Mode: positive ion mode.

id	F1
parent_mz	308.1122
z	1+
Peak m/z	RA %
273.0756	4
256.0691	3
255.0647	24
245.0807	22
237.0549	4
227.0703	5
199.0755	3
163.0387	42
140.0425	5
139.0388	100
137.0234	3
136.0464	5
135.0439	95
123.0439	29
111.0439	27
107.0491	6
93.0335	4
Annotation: Ion C15H18NO6+, likely [M+NH4]+ of C15H14O6; structure open. RT 278 s.
Possible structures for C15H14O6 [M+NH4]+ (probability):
- O=C(O)C(Cc1ccc(O)c(O)c1)c1ccc(O)c(O)c1 (in silico), p=12%
- 3,4,2',4',alpha-Pentahydroxydihydrochalcone, O=C(c1ccc(O)cc1O)C(O)Cc1ccc(O)c(O)c1, p=3%
- 2-(3,4-dihydroxyphenyl)-3,4-dihydro-2H-chromene-3,4,8-triol, Oc1ccc(C2Oc3c(O)cccc3C(O)C2O)cc1O, p=3%
- not listed, p=82%
Fragment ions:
- 255.0647 C15H11O4+ loss of 2 H2O + NH3
- 245.0807 C14H13O4+ loss of CH5NO2
- 227.0703 C14H11O3+ loss of CH7NO3
- 163.0387 C9H7O3+
- 139.0388 C7H7O3+
- 135.0439 C8H7O2+
- 123.0439 C7H7O2+
- 111.0439 C6H7O2+
- 107.0491 C7H7O+
- 93.0335 C6H5O+

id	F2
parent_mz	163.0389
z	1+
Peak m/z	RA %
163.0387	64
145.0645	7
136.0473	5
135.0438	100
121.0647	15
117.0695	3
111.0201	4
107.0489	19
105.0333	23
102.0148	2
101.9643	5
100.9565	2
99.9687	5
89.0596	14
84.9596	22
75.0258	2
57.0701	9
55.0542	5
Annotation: Composition C9H7O3+; not identified further. RT 280 s.
Fragment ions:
- 163.0387 C9H7O3+ (precursor)
- 135.0438 C8H7O2+ loss of CO
- 107.0489 C7H7O+ loss of C2O2
- 105.0333 C7H5O+ loss of C2H2O2

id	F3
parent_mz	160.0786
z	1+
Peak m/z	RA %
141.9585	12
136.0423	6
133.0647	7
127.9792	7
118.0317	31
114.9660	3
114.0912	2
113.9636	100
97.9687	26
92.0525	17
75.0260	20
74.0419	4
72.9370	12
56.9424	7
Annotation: Unassigned. RT 303 s.

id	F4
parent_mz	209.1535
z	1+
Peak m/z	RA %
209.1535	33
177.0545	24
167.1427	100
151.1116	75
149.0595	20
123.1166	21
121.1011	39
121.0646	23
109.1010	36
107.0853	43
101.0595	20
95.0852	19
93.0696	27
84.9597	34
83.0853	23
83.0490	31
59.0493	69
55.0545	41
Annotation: Composition C13H21O2+; not identified further. RT 342 s.
Fragment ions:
- 209.1535 C13H21O2+ (precursor)
- 167.1427 C11H19O+ loss of C2H2O
- 151.1116 C10H15O+ loss of C3H6O
- 123.1166 C9H15+ loss of C4H6O2
- 121.1011 C9H13+ loss of C4H8O2
- 121.0646 C8H9O+ loss of C5H12O
- 109.1010 C8H13+
- 107.0853 C8H11+
- 101.0595 C5H9O2+
- 95.0852 C7H11+
- 93.0696 C7H9+
- 83.0853 C6H11+
- 83.0490 C5H7O+
- 59.0493 C3H7O+
- 55.0545 C4H7+

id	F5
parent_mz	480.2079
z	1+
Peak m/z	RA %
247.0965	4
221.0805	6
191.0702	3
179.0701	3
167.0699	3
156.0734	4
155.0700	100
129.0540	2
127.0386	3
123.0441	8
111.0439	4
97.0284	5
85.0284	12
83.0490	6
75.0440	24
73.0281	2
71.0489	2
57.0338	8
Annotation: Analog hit: 4-Acetyl-2-methoxyphenyl 6-O-(6-deoxy-alpha-L-mannopyranosyl)-beta-D-glucopyranoside | COc1cc(C(C)=O)ccc1OC1OC(COC2OC(C)C(O)C(O)C2O)C(O)C(O)C1O | [M+NH4]+ | delta -12.0000 | -C. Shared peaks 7, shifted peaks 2. Formula C20H30O12, [M+NH4]+. The link is tentative. RT 349 s.
Fragment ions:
- 167.0699 C9H11O3+
- 155.0700 C8H11O3+
- 129.0540 C6H9O3+
- 127.0386 C6H7O3+
- 111.0439 C6H7O2+
- 97.0284 C5H5O2+
- 85.0284 C4H5O2+
- 83.0490 C5H7O+
- 75.0440 C3H7O2+
- 73.0281 C3H5O2+
- 71.0489 C4H7O+
- 57.0338 C3H5O+

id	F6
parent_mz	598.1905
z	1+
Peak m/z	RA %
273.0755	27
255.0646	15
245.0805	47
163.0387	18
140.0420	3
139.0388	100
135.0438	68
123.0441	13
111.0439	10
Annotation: Ion C30H32NO12+, likely [M+NH4]+ of C30H28O12; structure open. RT 385 s.
Fragment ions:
- 273.0755 C15H13O5+
- 255.0646 C15H11O4+
- 245.0805 C14H13O4+
- 163.0387 C9H7O3+
- 139.0388 C7H7O3+
- 135.0438 C8H7O2+
- 123.0441 C7H7O2+
- 111.0439 C6H7O2+

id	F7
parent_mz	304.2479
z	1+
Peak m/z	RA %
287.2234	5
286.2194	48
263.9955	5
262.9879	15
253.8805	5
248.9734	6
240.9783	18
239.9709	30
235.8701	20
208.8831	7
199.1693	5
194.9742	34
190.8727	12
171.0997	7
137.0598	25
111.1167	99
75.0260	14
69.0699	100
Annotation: Ion C16H34NO4+, likely [M+NH4]+ of C16H30O4; structure open. RT 391 s.
Possible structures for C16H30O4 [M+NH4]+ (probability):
- 2,2,4-Trimethyl-1,3-pentadienol diisobutyrate, CC(C)C(=O)OCC(C)(C)C(OC(=O)C(C)C)C(C)C, p=21%
- (3-butanoyloxy-2,2,4-trimethylpentyl) butanoate, CCCC(=O)OCC(C)(C)C(OC(=O)CCC)C(C)C, p=5%
- 2,4,4-trimethylpentane-1,3-diyl bis(2-methylpropanoate), CC(C)C(=O)OCC(C)C(OC(=O)C(C)C)C(C)(C)C, p=4%
- not listed, p=70%
Fragment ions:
- 199.1693 C12H23O2+
- 137.0598 C8H9O2+
- 111.1167 C8H15+
- 69.0699 C5H9+

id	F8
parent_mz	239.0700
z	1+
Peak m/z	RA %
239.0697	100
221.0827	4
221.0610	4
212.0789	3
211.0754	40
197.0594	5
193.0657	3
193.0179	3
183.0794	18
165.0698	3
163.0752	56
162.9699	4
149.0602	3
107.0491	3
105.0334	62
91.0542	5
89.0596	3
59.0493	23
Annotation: Composition C15H11O3+; not identified further. RT 408 s.
Fragment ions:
- 239.0697 C15H11O3+ (precursor)
- 211.0754 C14H11O2+ loss of CO
- 197.0594 C13H9O2+ loss of C2H2O
- 193.0657 C14H9O+ loss of CH2O2
- 183.0794 C13H11O+ loss of C2O2
- 165.0698 C13H9+ loss of C2H2O3
- 107.0491 C7H7O+
- 105.0334 C7H5O+
- 91.0542 C7H7+

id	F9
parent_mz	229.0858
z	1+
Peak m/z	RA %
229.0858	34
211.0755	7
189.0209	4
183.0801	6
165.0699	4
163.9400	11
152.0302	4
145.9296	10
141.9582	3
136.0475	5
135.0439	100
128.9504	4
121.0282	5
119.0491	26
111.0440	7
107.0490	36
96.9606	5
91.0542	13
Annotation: Composition C14H13O3+; not identified further. Class: Stilbenes. RT 415 s.
Fragment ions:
- 229.0858 C14H13O3+ (precursor)
- 211.0755 C14H11O2+ loss of H2O
- 183.0801 C13H11O+ loss of CH2O2
- 135.0439 C8H7O2+ loss of C6H6O
- 121.0282 C7H5O2+
- 119.0491 C8H7O+
- 111.0440 C6H7O2+
- 107.0490 C7H7O+
- 91.0542 C7H7+

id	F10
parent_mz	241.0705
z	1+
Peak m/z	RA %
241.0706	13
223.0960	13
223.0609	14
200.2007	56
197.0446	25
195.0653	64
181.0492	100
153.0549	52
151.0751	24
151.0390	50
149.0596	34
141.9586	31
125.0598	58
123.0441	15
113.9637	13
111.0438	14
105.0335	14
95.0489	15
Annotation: Ion C11H13O6+, likely [M+H]+ of C11H12O6; structure open. RT 445 s.
Possible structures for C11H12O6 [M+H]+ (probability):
- 2-(4-hydroxy-3-methoxyphenyl)butanedioic acid, COc1cc(C(CC(=O)O)C(=O)O)ccc1O, p=10%
- not listed, p=90%
Fragment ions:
- 241.0706 C11H13O6+ (precursor)
- 223.0609 C11H11O5+ loss of H2O
- 197.0446 C9H9O5+ loss of C2H4O
- 195.0653 C10H11O4+ loss of CH2O2
- 181.0492 C9H9O4+ loss of C2H4O2
- 153.0549 C8H9O3+ loss of C3H4O3
- 151.0751 C9H11O2+ loss of C2H2O4
- 151.0390 C8H7O3+ loss of C3H6O3
- 149.0596 C9H9O2+ loss of C2H4O4
- 125.0598 C7H9O2+
- 123.0441 C7H7O2+
- 111.0438 C6H7O2+
- 105.0335 C7H5O+
- 95.0489 C6H7O+

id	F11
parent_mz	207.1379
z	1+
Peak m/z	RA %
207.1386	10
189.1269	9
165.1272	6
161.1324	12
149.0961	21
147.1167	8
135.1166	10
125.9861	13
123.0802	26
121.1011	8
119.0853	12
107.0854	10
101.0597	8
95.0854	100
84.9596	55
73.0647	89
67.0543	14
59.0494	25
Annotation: Composition C13H19O2+; not identified further. RT 461 s.
Fragment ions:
- 207.1386 C13H19O2+ (precursor)
- 189.1269 C13H17O+ loss of H2O
- 165.1272 C11H17O+ loss of C2H2O
- 161.1324 C12H17+ loss of CH2O2
- 149.0961 C10H13O+ loss of C3H6O
- 147.1167 C11H15+ loss of C2H4O2
- 135.1166 C10H15+ loss of C3H4O2
- 123.0802 C8H11O+ loss of C5H8O
- 121.1011 C9H13+ loss of C4H6O2
- 119.0853 C9H11+ loss of C4H8O2
- 107.0854 C8H11+
- 101.0597 C5H9O2+
- 95.0854 C7H11+
- 73.0647 C4H9O+
- 67.0543 C5H7+
- 59.0494 C3H7O+

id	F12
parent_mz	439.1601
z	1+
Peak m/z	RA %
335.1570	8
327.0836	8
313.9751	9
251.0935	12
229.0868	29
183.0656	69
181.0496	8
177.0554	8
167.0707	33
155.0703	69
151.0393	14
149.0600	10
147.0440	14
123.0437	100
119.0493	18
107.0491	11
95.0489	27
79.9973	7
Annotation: Ion C21H27O10+, likely [M+H]+ of C21H26O10; structure open. RT 462 s.
Possible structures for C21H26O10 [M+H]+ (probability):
- COc1cc(C(O)C(CO)Oc2c(OC)cc(C(=O)CO)cc2OC)cc(OC)c1O (in silico), p=19%
- not listed, p=81%
Fragment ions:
- 229.0868 C14H13O3+
- 183.0656 C9H11O4+
- 181.0496 C9H9O4+
- 177.0554 C10H9O3+
- 167.0707 C9H11O3+
- 155.0703 C8H11O3+
- 151.0393 C8H7O3+
- 149.0600 C9H9O2+
- 147.0440 C9H7O2+
- 123.0437 C7H7O2+
- 119.0493 C8H7O+
- 107.0491 C7H7O+
- 95.0489 C6H7O+

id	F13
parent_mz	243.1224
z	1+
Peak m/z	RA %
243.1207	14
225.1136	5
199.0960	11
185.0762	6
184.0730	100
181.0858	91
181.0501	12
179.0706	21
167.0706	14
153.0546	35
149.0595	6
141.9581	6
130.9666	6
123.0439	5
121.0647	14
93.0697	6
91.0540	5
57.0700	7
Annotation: Level 4: C12H18O5 | [M+H]+. RT 469 s.
Fragment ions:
- 243.1207 C12H19O5+ (precursor)
- 199.0960 C10H15O4+ loss of C2H4O
- 184.0730 C9H12O4+•
- 181.0858 C10H13O3+ loss of C2H6O2
- 181.0501 C9H9O4+ loss of C3H10O
- 179.0706 C10H11O3+ loss of C2H8O2
- 167.0706 C9H11O3+ loss of C3H8O2
- 153.0546 C8H9O3+ loss of C4H10O2
- 149.0595 C9H9O2+ loss of C3H10O3
- 123.0439 C7H7O2+
- 121.0647 C8H9O+
- 93.0697 C7H9+
- 91.0540 C7H7+
- 57.0700 C4H9+

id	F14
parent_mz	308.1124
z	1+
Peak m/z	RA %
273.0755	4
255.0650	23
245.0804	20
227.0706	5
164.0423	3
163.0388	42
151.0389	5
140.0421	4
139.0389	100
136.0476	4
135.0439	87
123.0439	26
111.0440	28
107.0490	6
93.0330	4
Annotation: Ion C15H18NO6+, likely [M+NH4]+ of C15H14O6; structure open. RT 474 s.
Possible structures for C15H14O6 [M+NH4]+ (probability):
- O=C(O)C(Cc1ccc(O)c(O)c1)c1ccc(O)c(O)c1 (in silico), p=12%
- 3,4,2',4',alpha-Pentahydroxydihydrochalcone, O=C(c1ccc(O)cc1O)C(O)Cc1ccc(O)c(O)c1, p=3%
- 2-(3,4-dihydroxyphenyl)-3,4-dihydro-2H-chromene-3,4,8-triol, Oc1ccc(C2Oc3c(O)cccc3C(O)C2O)cc1O, p=3%
- not listed, p=82%
Fragment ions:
- 273.0755 C15H13O5+ loss of H2O + NH3
- 255.0650 C15H11O4+ loss of 2 H2O + NH3
- 245.0804 C14H13O4+ loss of CH5NO2
- 227.0706 C14H11O3+ loss of CH7NO3
- 163.0388 C9H7O3+
- 151.0389 C8H7O3+
- 139.0389 C7H7O3+
- 135.0439 C8H7O2+
- 123.0439 C7H7O2+
- 111.0440 C6H7O2+
- 107.0490 C7H7O+
- 93.0330 C6H5O+

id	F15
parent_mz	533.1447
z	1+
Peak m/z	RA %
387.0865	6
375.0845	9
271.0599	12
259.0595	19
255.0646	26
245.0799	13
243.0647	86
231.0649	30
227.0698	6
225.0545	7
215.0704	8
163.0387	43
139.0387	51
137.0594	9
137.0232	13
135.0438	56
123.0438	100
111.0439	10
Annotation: Ion C29H25O10+, likely [M+H]+ of C29H24O10; structure open. RT 476 s.
Fragment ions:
- 387.0865 C23H15O6+
- 375.0845 C22H15O6+
- 271.0599 C15H11O5+
- 259.0595 C14H11O5+
- 255.0646 C15H11O4+
- 245.0799 C14H13O4+
- 243.0647 C14H11O4+
- 231.0649 C13H11O4+
- 227.0698 C14H11O3+
- 225.0545 C14H9O3+
- 215.0704 C13H11O3+
- 163.0387 C9H7O3+
- 139.0387 C7H7O3+
- 137.0594 C8H9O2+
- 137.0232 C7H5O3+
- 135.0438 C8H7O2+
- 123.0438 C7H7O2+
- 111.0439 C6H7O2+

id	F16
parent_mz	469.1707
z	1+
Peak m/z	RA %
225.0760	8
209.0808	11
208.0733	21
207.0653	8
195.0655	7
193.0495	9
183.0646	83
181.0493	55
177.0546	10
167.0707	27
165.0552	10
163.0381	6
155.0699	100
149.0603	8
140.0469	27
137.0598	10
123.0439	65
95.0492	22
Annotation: Ion C22H29O11+, likely [M+H]+ of C22H28O11; structure open. RT 479 s.
Possible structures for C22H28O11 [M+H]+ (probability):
- COc1cc(C(=O)C(CO)Oc2c(OC)cc(C(O)C(O)CO)cc2OC)cc(OC)c1O (in silico), p=13%
- not listed, p=87%
Fragment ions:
- 225.0760 C11H13O5+
- 209.0808 C11H13O4+
- 208.0733 C11H12O4+•
- 207.0653 C11H11O4+
- 195.0655 C10H11O4+
- 193.0495 C10H9O4+
- 183.0646 C9H11O4+
- 181.0493 C9H9O4+
- 177.0546 C10H9O3+
- 167.0707 C9H11O3+
- 165.0552 C9H9O3+
- 163.0381 C9H7O3+
- 155.0699 C8H11O3+
- 149.0603 C9H9O2+
- 140.0469 C7H8O3+•
- 137.0598 C8H9O2+
- 123.0439 C7H7O2+
- 95.0492 C6H7O+

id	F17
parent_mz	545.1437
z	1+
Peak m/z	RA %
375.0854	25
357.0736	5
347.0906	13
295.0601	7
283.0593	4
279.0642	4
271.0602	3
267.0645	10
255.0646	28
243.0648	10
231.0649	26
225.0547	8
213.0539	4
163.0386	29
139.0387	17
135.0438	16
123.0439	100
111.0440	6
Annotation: Ion C30H25O10+, likely [M+H]+ of C30H24O10; structure open. RT 487 s.
Fragment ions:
- 375.0854 C22H15O6+
- 357.0736 C22H13O5+
- 347.0906 C21H15O5+
- 295.0601 C17H11O5+
- 283.0593 C16H11O5+
- 267.0645 C16H11O4+
- 255.0646 C15H11O4+
- 243.0648 C14H11O4+
- 231.0649 C13H11O4+
- 225.0547 C14H9O3+
- 163.0386 C9H7O3+
- 139.0387 C7H7O3+
- 135.0438 C8H7O2+
- 123.0439 C7H7O2+
- 111.0440 C6H7O2+

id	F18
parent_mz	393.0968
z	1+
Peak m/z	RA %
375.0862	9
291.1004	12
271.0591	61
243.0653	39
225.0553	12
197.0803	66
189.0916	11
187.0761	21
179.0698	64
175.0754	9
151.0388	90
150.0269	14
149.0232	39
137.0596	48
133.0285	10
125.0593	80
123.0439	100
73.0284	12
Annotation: Ion formula probably C22H17O7+. RT 490 s.
Fragment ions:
- 375.0862 C22H15O6+ loss of H2O
- 291.1004 C19H15O3+
- 271.0591 C15H11O5+
- 243.0653 C14H11O4+
- 225.0553 C14H9O3+
- 187.0761 C12H11O2+
- 179.0698 C10H11O3+
- 175.0754 C11H11O2+
- 151.0388 C8H7O3+
- 149.0232 C8H5O3+
- 137.0596 C8H9O2+
- 133.0285 C8H5O2+
- 125.0593 C7H9O2+
- 123.0439 C7H7O2+
- 73.0284 C3H5O2+

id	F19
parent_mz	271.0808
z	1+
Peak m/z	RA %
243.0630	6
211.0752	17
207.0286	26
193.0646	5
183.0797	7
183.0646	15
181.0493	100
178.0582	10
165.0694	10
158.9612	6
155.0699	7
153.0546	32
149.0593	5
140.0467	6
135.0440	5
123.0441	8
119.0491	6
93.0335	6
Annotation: Ion C12H15O7+, likely [M+H]+ of C12H14O7; structure open. RT 493 s.
Fragment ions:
- 207.0286 C10H7O5+ loss of C2H8O2
- 183.0646 C9H11O4+ loss of C3H4O3
- 181.0493 C9H9O4+ loss of C3H6O3
- 155.0699 C8H11O3+
- 153.0546 C8H9O3+
- 149.0593 C9H9O2+
- 135.0440 C8H7O2+
- 123.0441 C7H7O2+
- 119.0491 C8H7O+
- 93.0335 C6H5O+

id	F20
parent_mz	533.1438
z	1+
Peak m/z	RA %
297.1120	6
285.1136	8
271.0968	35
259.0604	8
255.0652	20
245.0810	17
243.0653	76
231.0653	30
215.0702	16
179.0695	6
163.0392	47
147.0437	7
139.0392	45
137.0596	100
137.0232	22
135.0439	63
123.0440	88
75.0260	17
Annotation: Ion C29H25O10+, likely [M+H]+ of C29H24O10; structure open. RT 498 s.
Fragment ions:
- 297.1120 C18H17O4+
- 285.1136 C17H17O4+
- 271.0968 C16H15O4+
- 259.0604 C14H11O5+
- 255.0652 C15H11O4+
- 245.0810 C14H13O4+
- 243.0653 C14H11O4+
- 231.0653 C13H11O4+
- 215.0702 C13H11O3+
- 179.0695 C10H11O3+
- 163.0392 C9H7O3+
- 147.0437 C9H7O2+
- 139.0392 C7H7O3+
- 137.0596 C8H9O2+
- 137.0232 C7H5O3+
- 135.0439 C8H7O2+
- 123.0440 C7H7O2+

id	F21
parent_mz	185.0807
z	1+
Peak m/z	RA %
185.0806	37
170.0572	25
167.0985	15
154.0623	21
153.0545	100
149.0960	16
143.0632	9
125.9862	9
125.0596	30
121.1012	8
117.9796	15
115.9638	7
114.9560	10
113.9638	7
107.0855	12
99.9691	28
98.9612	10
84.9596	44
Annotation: Ion C9H13O4+, likely [M+H]+ of C9H12O4; structure open. RT 499 s.
Fragment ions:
- 185.0806 C9H13O4+ (precursor)
- 170.0572 C8H10O4+•
- 154.0623 C8H10O3+•
- 153.0545 C8H9O3+ loss of CH4O
- 125.0596 C7H9O2+ loss of C2H4O2
- 107.0855 C8H11+ loss of CH2O4

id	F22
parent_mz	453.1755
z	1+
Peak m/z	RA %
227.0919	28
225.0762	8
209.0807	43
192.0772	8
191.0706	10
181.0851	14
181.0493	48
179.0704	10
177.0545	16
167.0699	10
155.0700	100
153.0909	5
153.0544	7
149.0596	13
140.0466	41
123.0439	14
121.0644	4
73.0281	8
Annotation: Composition C22H29O10+; not identified further. RT 500 s.
Fragment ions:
- 227.0919 C11H15O5+
- 225.0762 C11H13O5+
- 209.0807 C11H13O4+
- 191.0706 C11H11O3+
- 181.0851 C10H13O3+
- 181.0493 C9H9O4+
- 179.0704 C10H11O3+
- 177.0545 C10H9O3+
- 167.0699 C9H11O3+
- 155.0700 C8H11O3+
- 153.0909 C9H13O2+
- 153.0544 C8H9O3+
- 149.0596 C9H9O2+
- 140.0466 C7H8O3+•
- 123.0439 C7H7O2+
- 73.0281 C3H5O2+

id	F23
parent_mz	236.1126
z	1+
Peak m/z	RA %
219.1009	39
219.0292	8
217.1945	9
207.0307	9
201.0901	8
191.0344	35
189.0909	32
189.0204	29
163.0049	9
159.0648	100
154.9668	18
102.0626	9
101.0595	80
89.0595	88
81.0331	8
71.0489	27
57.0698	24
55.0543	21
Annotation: Composition C9H18NO6+; not identified further. RT 505 s.
Fragment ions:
- 159.0648 C7H11O4+ loss of C2H7NO2
- 101.0595 C5H9O2+
- 89.0595 C4H9O2+
- 81.0331 C5H5O+
- 71.0489 C4H7O+
- 57.0698 C4H9+
- 55.0543 C4H7+

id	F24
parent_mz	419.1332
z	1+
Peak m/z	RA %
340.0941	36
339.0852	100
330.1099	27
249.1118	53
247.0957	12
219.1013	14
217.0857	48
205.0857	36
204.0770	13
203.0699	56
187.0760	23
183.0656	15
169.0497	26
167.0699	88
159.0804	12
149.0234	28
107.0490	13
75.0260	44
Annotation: Ion formula probably C21H23O9+. RT 507 s.
Fragment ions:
- 340.0941 C19H16O6+•
- 339.0852 C19H15O6+ loss of C2H8O3
- 330.1099 C18H18O6+•
- 249.1118 C14H17O4+
- 247.0957 C14H15O4+
- 219.1013 C13H15O3+
- 217.0857 C13H13O3+
- 205.0857 C12H13O3+
- 204.0770 C12H12O3+•
- 203.0699 C12H11O3+
- 187.0760 C12H11O2+
- 183.0656 C9H11O4+
- 169.0497 C8H9O4+
- 167.0699 C9H11O3+
- 159.0804 C11H11O+
- 149.0234 C8H5O3+
- 107.0490 C7H7O+

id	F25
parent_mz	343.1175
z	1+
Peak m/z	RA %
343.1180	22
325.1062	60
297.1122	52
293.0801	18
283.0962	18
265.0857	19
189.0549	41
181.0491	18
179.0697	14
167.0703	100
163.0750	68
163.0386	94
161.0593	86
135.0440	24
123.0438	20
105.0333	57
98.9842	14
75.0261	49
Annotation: Composition C19H19O6+; not identified further. RT 508 s.
Fragment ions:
- 343.1180 C19H19O6+ (precursor)
- 325.1062 C19H17O5+ loss of H2O
- 297.1122 C18H17O4+ loss of CH2O2
- 293.0801 C18H13O4+ loss of CH6O2
- 283.0962 C17H15O4+ loss of C2H4O2
- 265.0857 C17H13O3+ loss of C2H6O3
- 189.0549 C11H9O3+
- 181.0491 C9H9O4+
- 179.0697 C10H11O3+
- 167.0703 C9H11O3+
- 163.0750 C10H11O2+
- 163.0386 C9H7O3+
- 161.0593 C10H9O2+
- 135.0440 C8H7O2+
- 123.0438 C7H7O2+
- 105.0333 C7H5O+

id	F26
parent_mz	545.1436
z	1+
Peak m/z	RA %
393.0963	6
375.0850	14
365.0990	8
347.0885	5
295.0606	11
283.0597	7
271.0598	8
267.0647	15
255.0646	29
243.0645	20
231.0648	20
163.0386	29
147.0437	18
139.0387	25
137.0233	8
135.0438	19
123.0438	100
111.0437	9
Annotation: Ion C30H25O10+, likely [M+H]+ of C30H24O10; structure open. RT 509 s.
Fragment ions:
- 393.0963 C22H17O7+
- 375.0850 C22H15O6+
- 295.0606 C17H11O5+
- 283.0597 C16H11O5+
- 271.0598 C15H11O5+
- 267.0647 C16H11O4+
- 255.0646 C15H11O4+
- 243.0645 C14H11O4+
- 231.0648 C13H11O4+
- 163.0386 C9H7O3+
- 147.0437 C9H7O2+
- 139.0387 C7H7O3+
- 137.0233 C7H5O3+
- 135.0438 C8H7O2+
- 123.0438 C7H7O2+
- 111.0437 C6H7O2+

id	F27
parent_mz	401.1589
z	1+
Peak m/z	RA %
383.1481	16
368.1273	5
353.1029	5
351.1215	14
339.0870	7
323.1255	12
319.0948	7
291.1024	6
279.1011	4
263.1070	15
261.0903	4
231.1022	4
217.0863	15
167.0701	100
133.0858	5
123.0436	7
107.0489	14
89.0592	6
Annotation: Composition C22H25O7+; not identified further. RT 511 s.
Possible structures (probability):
- syringaresinol, COc1cc(C2OCC3C(c4cc(OC)c(O)c(OC)c4)OCC23)cc(OC)c1O as [M+H-H2O]+, p=30%
- COc1cc(-c2oc(-c3cc(OC)c(O)c(OC)c3)c(C)c2C)cc(OC)c1O as [M+H]+, p=8%
- not listed, p=62%
Fragment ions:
- 383.1481 C22H23O6+ loss of H2O
- 353.1029 C20H17O6+ loss of C2H8O
- 351.1215 C21H19O5+ loss of CH6O2
- 339.0870 C19H15O6+ loss of C3H10O
- 319.0948 C20H15O4+ loss of C2H10O3
- 291.1024 C19H15O3+
- 279.1011 C18H15O3+
- 263.1070 C18H15O2+
- 231.1022 C14H15O3+
- 217.0863 C13H13O3+
- 167.0701 C9H11O3+
- 133.0858 C6H13O3+
- 123.0436 C7H7O2+
- 107.0489 C7H7O+
- 89.0592 C4H9O2+

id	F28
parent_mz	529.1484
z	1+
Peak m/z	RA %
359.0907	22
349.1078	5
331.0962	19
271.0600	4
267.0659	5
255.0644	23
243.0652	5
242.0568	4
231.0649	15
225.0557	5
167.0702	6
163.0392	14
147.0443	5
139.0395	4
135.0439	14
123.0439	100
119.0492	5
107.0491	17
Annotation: Ion C30H25O9+, likely [M+H]+ of C30H24O9; structure open. RT 513 s.
Fragment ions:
- 359.0907 C22H15O5+
- 349.1078 C21H17O5+
- 331.0962 C21H15O4+
- 267.0659 C16H11O4+
- 255.0644 C15H11O4+
- 243.0652 C14H11O4+
- 231.0649 C13H11O4+
- 225.0557 C14H9O3+
- 167.0702 C9H11O3+
- 163.0392 C9H7O3+
- 147.0443 C9H7O2+
- 139.0395 C7H7O3+
- 135.0439 C8H7O2+
- 123.0439 C7H7O2+
- 119.0492 C8H7O+
- 107.0491 C7H7O+

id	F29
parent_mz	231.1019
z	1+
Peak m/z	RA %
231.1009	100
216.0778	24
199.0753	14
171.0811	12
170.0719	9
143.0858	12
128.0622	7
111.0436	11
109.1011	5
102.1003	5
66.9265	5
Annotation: Composition C14H15O3+; not identified further. RT 521 s.
Fragment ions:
- 231.1009 C14H15O3+ (precursor)
- 216.0778 C13H12O3+•
- 199.0753 C13H11O2+ loss of CH4O
- 171.0811 C12H11O+ loss of C2H4O2
- 170.0719 C12H10O+•
- 143.0858 C11H11+ loss of C3H4O3
- 128.0622 C10H8+•
- 111.0436 C6H7O2+

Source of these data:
Organisms in the study include: Aspergillaceae sp., Meruliaceae sp.
Acquired on: Q Exactive Plus
Run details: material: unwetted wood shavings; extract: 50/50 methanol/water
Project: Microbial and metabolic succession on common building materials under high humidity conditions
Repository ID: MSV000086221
